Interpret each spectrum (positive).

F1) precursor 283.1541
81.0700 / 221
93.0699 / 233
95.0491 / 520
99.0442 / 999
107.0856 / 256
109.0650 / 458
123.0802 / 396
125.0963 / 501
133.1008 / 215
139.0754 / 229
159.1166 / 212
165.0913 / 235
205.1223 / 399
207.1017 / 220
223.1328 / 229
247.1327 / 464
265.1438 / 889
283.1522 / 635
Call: Not annotated. RT 830 s.

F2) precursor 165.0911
80.9452 / 66
81.0701 / 62 [C6H9+ (loss of C4H4O2)]
91.0544 / 48 [C7H7+ (loss of C3H6O2)]
93.0700 / 60 [C7H9+ (loss of C3H4O2)]
95.0494 / 67 [C6H7O+ (loss of C4H6O)]
95.0855 / 145 [C7H11+ (loss of C3H2O2)]
105.0700 / 81 [C8H9+ (loss of C2H4O2)]
107.0491 / 46 [C7H7O+ (loss of C3H6O)]
109.1014 / 81 [C8H13+ (loss of C2O2)]
116.9661 / 135
119.0857 / 177 [C9H11+ (loss of CH2O2)]
123.0804 / 999
137.0962 / 184 [C9H13O+ (loss of CO)]
139.9822 / 47
141.9780 / 470
142.0255 / 55
147.0805 / 142 [C10H11O+ (loss of H2O)]
165.0909 / 286 [C10H13O2+ precursor]
Call: Ion formula C10H13O2+; adduct and structure open. (p = 1.00). RT 828 s.

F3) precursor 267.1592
93.0700 / 236 [C7H9+]
99.0441 / 767 [C5H7O2+]
107.0855 / 230 [C8H11+]
109.0649 / 306 [C7H9O+]
121.1011 / 276
123.0805 / 327
149.0963 / 443
167.1066 / 373 [C10H15O2+]
171.1169 / 311 [C13H15+ (loss of C2H8O4)]
173.0959 / 278 [C12H13O+ (loss of C3H10O3)]
189.1271 / 443 [C13H17O+ (loss of C2H6O3)]
191.1068 / 412 [C12H15O2+ (loss of C3H8O2)]
207.1382 / 241 [C13H19O2+ (loss of C2H4O2)]
209.1172 / 999 [C12H17O3+ (loss of C3H6O)]
213.1268 / 216 [C15H17O+ (loss of 3 H2O)]
231.1383 / 566 [C15H19O2+ (loss of 2 H2O)]
249.1487 / 729 [C15H21O3+ (loss of H2O)]
267.1581 / 685 [C15H23O4+ precursor]
Call: Ion formula C15H23O4+; adduct and structure open. (p = 1.00). RT 828 s.

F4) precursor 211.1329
80.9481 / 134
93.0700 / 150 [C7H9+]
95.0492 / 353 [C6H7O+]
95.0856 / 127 [C7H11+]
99.0441 / 999 [C5H7O2+]
107.0856 / 108 [C8H11+]
109.0649 / 327 [C7H9O+]
123.0804 / 105
133.1012 / 189
135.0804 / 330
147.1168 / 107 [C11H15+ (loss of CH2O2 + H2O)]
151.0754 / 91 [C9H11O2+ (loss of C3H8O)]
151.1119 / 260 [C10H15O+ (loss of C2H4O2)]
153.0910 / 267 [C9H13O2+ (loss of C3H6O)]
169.1224 / 240 [C10H17O2+ (loss of C2H2O)]
175.1119 / 242 [C12H15O+ (loss of 2 H2O)]
193.1223 / 230 [C12H17O2+ (loss of H2O)]
211.1308 / 101 [C12H19O3+ precursor]
Call: Ion formula C12H19O3+; adduct and structure open. (p = 1.00). RT 824 s.

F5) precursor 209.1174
84.9599 / 201
93.0699 / 334 [C7H9+]
99.0441 / 307 [C5H7O2+]
105.0699 / 247 [C8H9+]
107.0857 / 425 [C8H11+]
109.0648 / 801 [C7H9O+]
119.0855 / 185 [C9H11+ (loss of C3H6O3)]
121.1011 / 379
123.0806 / 270
131.0854 / 282 [C10H11+ (loss of C2H6O3)]
135.0803 / 375
145.1014 / 380
149.0962 / 760
151.0754 / 999 [C9H11O2+ (loss of C3H6O)]
163.1118 / 408 [C11H15O+ (loss of CH2O2)]
167.1061 / 222 [C10H15O2+ (loss of C2H2O)]
191.1066 / 670 [C12H15O2+ (loss of H2O)]
209.1161 / 771 [C12H17O3+ precursor]
Call: Ion formula C12H17O3+; adduct and structure open. (p = 1.00) Co-elutes with F3, which gives this ion as a fragment: possibly formed in the source. RT 826 s.

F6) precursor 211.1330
80.9480 / 156
93.0700 / 195 [C7H9+]
95.0492 / 404 [C6H7O+]
95.0856 / 142 [C7H11+]
99.0441 / 999 [C5H7O2+]
105.0699 / 98 [C8H9+]
107.0856 / 106 [C8H11+]
109.0649 / 322 [C7H9O+]
133.1012 / 196
135.0805 / 328
147.1169 / 121 [C11H15+ (loss of CH2O2 + H2O)]
151.0753 / 98 [C9H11O2+ (loss of C3H8O)]
151.1119 / 247 [C10H15O+ (loss of C2H4O2)]
153.0911 / 285 [C9H13O2+ (loss of C3H6O)]
169.1224 / 234 [C10H17O2+ (loss of C2H2O)]
175.1117 / 247 [C12H15O+ (loss of 2 H2O)]
193.1224 / 207 [C12H17O2+ (loss of H2O)]
211.1313 / 126 [C12H19O3+ precursor]
Call: Ion formula C12H19O3+; adduct and structure open. (p = 1.00). RT 830 s.

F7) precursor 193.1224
93.0699 / 490 [C7H9+]
95.0856 / 173 [C7H11+ (loss of C5H6O2)]
105.0699 / 423 [C8H9+ (loss of C4H8O2)]
107.0854 / 220 [C8H11+ (loss of C4H6O2)]
109.0650 / 232 [C7H9O+ (loss of C5H8O)]
119.0856 / 359 [C9H11+ (loss of C3H6O2)]
123.0804 / 195
133.0647 / 164 [C9H9O+ (loss of C3H8O)]
133.1012 / 832
135.0804 / 999
147.0807 / 370 [C10H11O+ (loss of C2H6O)]
147.1170 / 403 [C11H15+ (loss of CH2O2)]
148.9733 / 171
151.1115 / 269 [C10H15O+ (loss of C2H2O)]
174.9525 / 963
175.0753 / 632
175.1117 / 550 [C12H15O+ (loss of H2O)]
193.1222 / 496 [C12H17O2+ precursor]
Call: Ion formula C12H17O2+; adduct and structure open. (p = 1.00). RT 827 s.

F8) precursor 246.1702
95.0491 / 385 [C6H7O+]
99.0441 / 585 [C5H7O2+]
109.0650 / 749 [C7H9O+]
123.0807 / 227
123.1169 / 155 [C9H15+]
133.1013 / 176
135.0806 / 215
151.0757 / 151 [C9H11O2+ (loss of C3H13NO2)]
151.1119 / 294 [C10H15O+ (loss of C2H9NO3)]
153.0913 / 481 [C9H13O2+ (loss of C3H11NO2)]
165.0916 / 342 [C10H13O2+ (loss of C2H11NO2)]
169.0860 / 595 [C9H13O3+ (loss of C3H11NO)]
169.1222 / 243 [C10H17O2+ (loss of C2H7NO2)]
175.1120 / 189 [C12H15O+ (loss of H9NO3)]
183.1018 / 999 [C10H15O3+ (loss of C2H9NO)]
193.1223 / 403 [C12H17O2+ (loss of 2 H2O + NH3)]
211.0972 / 146
211.1328 / 777 [C12H19O3+ (loss of H2O + NH3)]
Call: Ion formula C12H24NO4+; adduct and structure open. (p = 1.00). RT 827 s.

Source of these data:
Source given for the study: environmental samples
Instrument: Q Exactive
Preparation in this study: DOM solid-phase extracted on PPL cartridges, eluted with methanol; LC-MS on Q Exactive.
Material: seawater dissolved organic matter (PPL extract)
Setting: water depth 12 m
Extract: PPL solid-phase extraction, methanol
Data set: DOM - Patagonia Fjord
Repository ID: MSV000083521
